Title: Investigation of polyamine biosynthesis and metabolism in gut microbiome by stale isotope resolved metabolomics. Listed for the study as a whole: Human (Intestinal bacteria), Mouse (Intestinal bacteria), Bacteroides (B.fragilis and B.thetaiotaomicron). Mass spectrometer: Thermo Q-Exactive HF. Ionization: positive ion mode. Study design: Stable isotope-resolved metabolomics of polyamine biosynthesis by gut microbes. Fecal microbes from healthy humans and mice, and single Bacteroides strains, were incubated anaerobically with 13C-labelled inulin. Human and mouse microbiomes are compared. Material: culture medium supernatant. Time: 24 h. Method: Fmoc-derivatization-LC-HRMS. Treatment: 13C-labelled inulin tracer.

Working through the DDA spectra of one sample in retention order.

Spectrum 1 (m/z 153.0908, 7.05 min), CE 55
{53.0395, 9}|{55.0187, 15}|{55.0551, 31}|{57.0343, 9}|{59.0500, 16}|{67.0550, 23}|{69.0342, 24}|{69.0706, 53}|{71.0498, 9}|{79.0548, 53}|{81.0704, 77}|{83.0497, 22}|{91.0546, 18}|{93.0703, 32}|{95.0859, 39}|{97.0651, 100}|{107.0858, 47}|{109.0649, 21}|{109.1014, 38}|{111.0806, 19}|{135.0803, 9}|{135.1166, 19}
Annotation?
C9H13O2+; most likely C9H12O2 as [M+H]+. No structure assigned.

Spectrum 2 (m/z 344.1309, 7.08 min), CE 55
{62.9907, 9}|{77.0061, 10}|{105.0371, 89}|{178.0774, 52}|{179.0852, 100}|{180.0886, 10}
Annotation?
Peaks explained: 179.0852 C14H11+, 105.0371 C4H9OS+, 77.0061 C2H5OS+, 62.9907 CH3OS+. Composition C19H22NO3S+; not identified further.

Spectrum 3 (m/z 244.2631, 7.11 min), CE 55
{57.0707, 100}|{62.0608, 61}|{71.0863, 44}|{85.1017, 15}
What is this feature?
Main product ions: 62.0608 C2H8NO+, 57.0707 C4H9+. C15H34NO+; most likely C15H33NO as [M+H]+. No structure assigned.
Possible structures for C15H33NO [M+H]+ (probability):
- 2-(tridecan-2-ylamino)ethanol, CCCCCCCCCCCC(C)NCCO (16%)
- none of these (84%)

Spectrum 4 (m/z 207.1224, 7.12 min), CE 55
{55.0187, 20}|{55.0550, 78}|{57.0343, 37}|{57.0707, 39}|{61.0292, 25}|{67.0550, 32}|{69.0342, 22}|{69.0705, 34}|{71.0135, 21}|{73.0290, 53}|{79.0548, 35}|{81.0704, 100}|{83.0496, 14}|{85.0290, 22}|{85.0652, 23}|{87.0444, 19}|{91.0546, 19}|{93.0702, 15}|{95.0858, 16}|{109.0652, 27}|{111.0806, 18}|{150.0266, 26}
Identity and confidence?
C9H19O5+; most likely C9H18O5 as [M+H]+. No structure assigned.
Possible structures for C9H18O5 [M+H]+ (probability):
- 2-(hydroxymethyl)-6-propan-2-yloxane-3,4,5-triol, CC(C)C1OC(CO)C(O)C(O)C1O (11%)
- 2-(1,2-dihydroxyethyl)-5-propan-2-yloxolane-3,4-diol, CC(C)C1OC(C(O)CO)C(O)C1O (4%)
- none of these (85%)

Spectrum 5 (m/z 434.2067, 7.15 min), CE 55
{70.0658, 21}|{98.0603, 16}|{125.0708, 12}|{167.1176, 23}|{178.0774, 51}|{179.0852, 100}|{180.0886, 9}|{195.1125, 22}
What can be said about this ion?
C25H28N3O4+; most likely C25H27N3O4 as [M+H]+. No structure assigned. Class: Fluorenes.
Possible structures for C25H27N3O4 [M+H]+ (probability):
- O=C(NCCCC1NC(=O)C2CCCN2C1=O)OCC1c2ccccc2-c2ccccc21 (in silico) (20%)
- none of these (80%)

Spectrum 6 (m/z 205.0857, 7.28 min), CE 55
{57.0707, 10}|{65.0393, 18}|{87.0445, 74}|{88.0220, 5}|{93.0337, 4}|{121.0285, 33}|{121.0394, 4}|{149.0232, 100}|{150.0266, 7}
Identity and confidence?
Peaks explained: 149.0232 C8H5O3+, 121.0285 C7H5O2+, 87.0445 C4H7O2+, 65.0393 C5H5+. Composition C12H13O3+; not identified further. Class: Benzene and substituted derivatives.

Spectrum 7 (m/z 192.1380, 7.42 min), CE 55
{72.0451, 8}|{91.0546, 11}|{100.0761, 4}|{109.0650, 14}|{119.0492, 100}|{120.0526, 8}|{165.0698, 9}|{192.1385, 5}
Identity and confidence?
Peaks explained: 119.0492 C8H7O+, 109.0650 C7H9O+. Composition C12H18NO+; not identified further.

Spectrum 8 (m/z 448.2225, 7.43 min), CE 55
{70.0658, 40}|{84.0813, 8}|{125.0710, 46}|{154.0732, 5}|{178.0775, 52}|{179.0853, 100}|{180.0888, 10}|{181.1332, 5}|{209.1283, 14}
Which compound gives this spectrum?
C26H30N3O4+; most likely C26H29N3O4 as [M+H]+. No structure assigned.
Possible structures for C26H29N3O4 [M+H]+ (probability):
- O=C(NCCCCC1NC(=O)C2CCCN2C1=O)OCC1c2ccccc2-c2ccccc21 (in silico) (16%)
- none of these (84%)

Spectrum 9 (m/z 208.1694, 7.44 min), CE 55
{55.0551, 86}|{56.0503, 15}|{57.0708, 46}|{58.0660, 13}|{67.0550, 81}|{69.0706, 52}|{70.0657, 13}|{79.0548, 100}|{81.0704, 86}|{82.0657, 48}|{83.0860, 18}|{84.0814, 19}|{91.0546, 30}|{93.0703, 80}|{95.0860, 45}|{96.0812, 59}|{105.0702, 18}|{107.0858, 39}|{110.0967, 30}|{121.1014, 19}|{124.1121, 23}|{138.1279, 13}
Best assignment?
Composition C13H22NO+; not identified further. This ion alone may not settle the call.

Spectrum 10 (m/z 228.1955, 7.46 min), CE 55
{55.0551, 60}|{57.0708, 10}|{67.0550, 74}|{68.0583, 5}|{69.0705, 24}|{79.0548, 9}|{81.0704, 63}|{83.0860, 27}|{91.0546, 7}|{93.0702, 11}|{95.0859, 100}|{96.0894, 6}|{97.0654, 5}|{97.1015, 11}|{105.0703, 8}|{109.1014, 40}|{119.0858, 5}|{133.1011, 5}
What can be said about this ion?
Composition C13H26NO2+; not identified further.

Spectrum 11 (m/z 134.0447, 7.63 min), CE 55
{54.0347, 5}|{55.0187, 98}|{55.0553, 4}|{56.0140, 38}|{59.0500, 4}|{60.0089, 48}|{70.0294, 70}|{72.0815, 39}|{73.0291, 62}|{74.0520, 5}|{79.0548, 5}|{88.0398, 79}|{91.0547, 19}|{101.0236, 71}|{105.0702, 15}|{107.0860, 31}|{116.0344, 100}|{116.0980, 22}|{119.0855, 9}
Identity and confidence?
Composition C4H8NO4+; not identified further. This ion alone may not settle the call.

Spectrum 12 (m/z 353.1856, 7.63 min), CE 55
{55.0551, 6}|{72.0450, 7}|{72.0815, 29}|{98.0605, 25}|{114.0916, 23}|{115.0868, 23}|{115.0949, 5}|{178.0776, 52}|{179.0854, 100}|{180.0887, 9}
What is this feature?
Fragment formulas: 179.0854 C14H11+, 98.0605 C5H8NO+, 72.0815 C4H10N+. Composition C21H25N2O3+; not identified further.

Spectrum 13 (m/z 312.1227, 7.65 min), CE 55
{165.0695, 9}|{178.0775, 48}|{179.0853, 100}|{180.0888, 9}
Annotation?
Fragment formulas: 179.0853 C14H11+, 165.0695 C13H9+. Composition C18H18NO4+; not identified further.

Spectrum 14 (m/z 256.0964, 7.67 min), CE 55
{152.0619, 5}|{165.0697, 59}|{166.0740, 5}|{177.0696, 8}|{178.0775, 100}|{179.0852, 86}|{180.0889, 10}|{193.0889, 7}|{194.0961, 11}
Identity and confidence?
Tentative composition C15H14NO3+.
Possible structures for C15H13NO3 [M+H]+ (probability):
- O=C(O)N(O)CC1c2ccccc2-c2ccccc21 (in silico) (14%)
- none of these (86%)

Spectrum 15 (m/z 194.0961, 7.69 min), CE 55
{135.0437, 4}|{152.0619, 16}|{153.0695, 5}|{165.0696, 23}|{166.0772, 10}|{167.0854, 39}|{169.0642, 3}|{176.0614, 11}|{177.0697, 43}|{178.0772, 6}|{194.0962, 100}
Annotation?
Composition C14H12N+; not identified further.

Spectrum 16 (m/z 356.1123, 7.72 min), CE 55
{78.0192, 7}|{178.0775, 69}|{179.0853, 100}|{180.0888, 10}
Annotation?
Tentative composition C19H18NO6+. Class: Fluorenes.

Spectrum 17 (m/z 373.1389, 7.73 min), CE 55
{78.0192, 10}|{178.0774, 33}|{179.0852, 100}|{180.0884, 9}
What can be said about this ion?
C19H21N2O6+; most likely C19H17NO6 as [M+NH4]+. No structure assigned. Class: Fluorenes.
Possible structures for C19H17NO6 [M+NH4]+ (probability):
- O=C(O)CCC(=O)NOC(=O)OCC1c2ccccc2-c2ccccc21 (17%)
- O=C(O)CCC(=O)ONC(=O)OCC1c2ccccc2-c2ccccc21 (in silico) (6%)
- O=C(O)CCC(=O)NOC(=O)OCc1cccc2c1Cc1ccccc1-2 (3%)
- none of these (74%)

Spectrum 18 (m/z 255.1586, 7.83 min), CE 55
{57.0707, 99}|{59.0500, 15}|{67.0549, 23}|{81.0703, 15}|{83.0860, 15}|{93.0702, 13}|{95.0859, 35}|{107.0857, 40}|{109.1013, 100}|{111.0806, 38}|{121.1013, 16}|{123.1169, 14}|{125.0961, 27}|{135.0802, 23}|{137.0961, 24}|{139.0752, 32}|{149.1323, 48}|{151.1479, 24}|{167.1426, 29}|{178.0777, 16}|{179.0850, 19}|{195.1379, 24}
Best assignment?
Fragments: 109.1013 C8H13+, 57.0707 C4H9+. C14H23O4+; most likely C14H22O4 as [M+H]+. No structure assigned.

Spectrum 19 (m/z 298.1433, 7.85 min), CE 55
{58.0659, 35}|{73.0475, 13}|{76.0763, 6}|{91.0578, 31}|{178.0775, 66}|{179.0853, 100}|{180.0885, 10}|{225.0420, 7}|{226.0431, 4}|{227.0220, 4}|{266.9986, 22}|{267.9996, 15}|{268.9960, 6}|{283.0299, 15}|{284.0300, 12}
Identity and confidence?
C18H20NO3+; most likely C18H19NO3 as [M+H]+. No structure assigned. Class: Fluorenes.
Possible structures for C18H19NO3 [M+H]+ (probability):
- 9H-fluoren-9-ylmethyl N-(1-hydroxypropan-2-yl)carbamate, CC(CO)NC(=O)OCC1c2ccccc2-c2ccccc21 (19%)
- 9H-fluoren-9-ylmethyl N-(3-hydroxypropyl)carbamate, O=C(NCCCO)OCC1c2ccccc2-c2ccccc21 (4%)
- 9H-fluoren-9-ylmethyl N-(2-hydroxyethyl)-N-methylcarbamate, CN(CCO)C(=O)OCC1c2ccccc2-c2ccccc21 (3%)
- none of these (74%)

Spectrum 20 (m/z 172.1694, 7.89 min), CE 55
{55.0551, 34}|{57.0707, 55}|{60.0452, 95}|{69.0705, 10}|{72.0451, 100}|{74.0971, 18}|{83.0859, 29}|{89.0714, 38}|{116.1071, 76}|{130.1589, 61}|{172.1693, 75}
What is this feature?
C10H22NO+; most likely C10H21NO as [M+H]+. No structure assigned.
Possible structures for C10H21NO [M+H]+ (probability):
- N,N-Dibutylacetamide, CCCCN(CCCC)C(C)=O (50%)
- none of these (50%)

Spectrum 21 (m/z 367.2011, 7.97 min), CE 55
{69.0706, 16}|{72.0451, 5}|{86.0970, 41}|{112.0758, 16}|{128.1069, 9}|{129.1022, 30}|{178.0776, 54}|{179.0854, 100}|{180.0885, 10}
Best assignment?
C22H27N2O3+; most likely C22H26N2O3 as [M+H]+. No structure assigned.
Possible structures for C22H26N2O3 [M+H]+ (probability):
- CC(=O)NCCCCCNC(=O)OCC1c2ccccc2-c2ccccc21 (in silico) (22%)
- none of these (78%)

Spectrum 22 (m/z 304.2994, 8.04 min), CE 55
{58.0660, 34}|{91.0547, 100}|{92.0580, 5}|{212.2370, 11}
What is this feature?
[M]+ of C21H38N: Benzododecinium, CCCCCCCCCCCC[N+](C)(C)Cc1ccccc1, or an isomer much like it.
Possible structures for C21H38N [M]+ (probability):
- Benzododecinium, CCCCCCCCCCCC[N+](C)(C)Cc1ccccc1 (97%)
- none of these (3%)

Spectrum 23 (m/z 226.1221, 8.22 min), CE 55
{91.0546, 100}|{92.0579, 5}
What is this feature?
Composition C15H16NO+; not identified further.

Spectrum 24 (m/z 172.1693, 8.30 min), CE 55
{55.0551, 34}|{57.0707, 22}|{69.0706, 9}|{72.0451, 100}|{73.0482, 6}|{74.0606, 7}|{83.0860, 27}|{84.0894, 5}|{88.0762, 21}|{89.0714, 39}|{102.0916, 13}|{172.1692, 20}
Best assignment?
Fragment formulas: 72.0451 C3H6NO+, 55.0551 C4H7+. C10H22NO+; most likely C10H21NO as [M+H]+. No structure assigned.
Possible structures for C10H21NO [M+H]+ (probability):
- Decanamide, CCCCCCCCCC(N)=O (44%)
- none of these (56%)

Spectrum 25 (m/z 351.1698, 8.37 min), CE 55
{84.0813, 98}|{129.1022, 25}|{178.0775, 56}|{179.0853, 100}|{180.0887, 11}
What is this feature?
Assigned ions: 179.0853 C14H11+, 129.1022 C6H13N2O+, 84.0813 C5H10N+. C21H23N2O3+; most likely C21H22N2O3 as [M+H]+. No structure assigned.
Possible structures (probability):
- 9H-fluoren-9-ylmethyl N-[(3S)-2-oxoazepan-3-yl]carbamate, O=C(NC1CCCCNC1=O)OCC1c2ccccc2-c2ccccc21 as [M+H]+ (43%)
- Fmoc-Lys-OH, NCCCCC(NC(=O)OCC1c2ccccc2-c2ccccc21)C(=O)O as [M+H-H2O]+ (16%)
- none of these (41%)
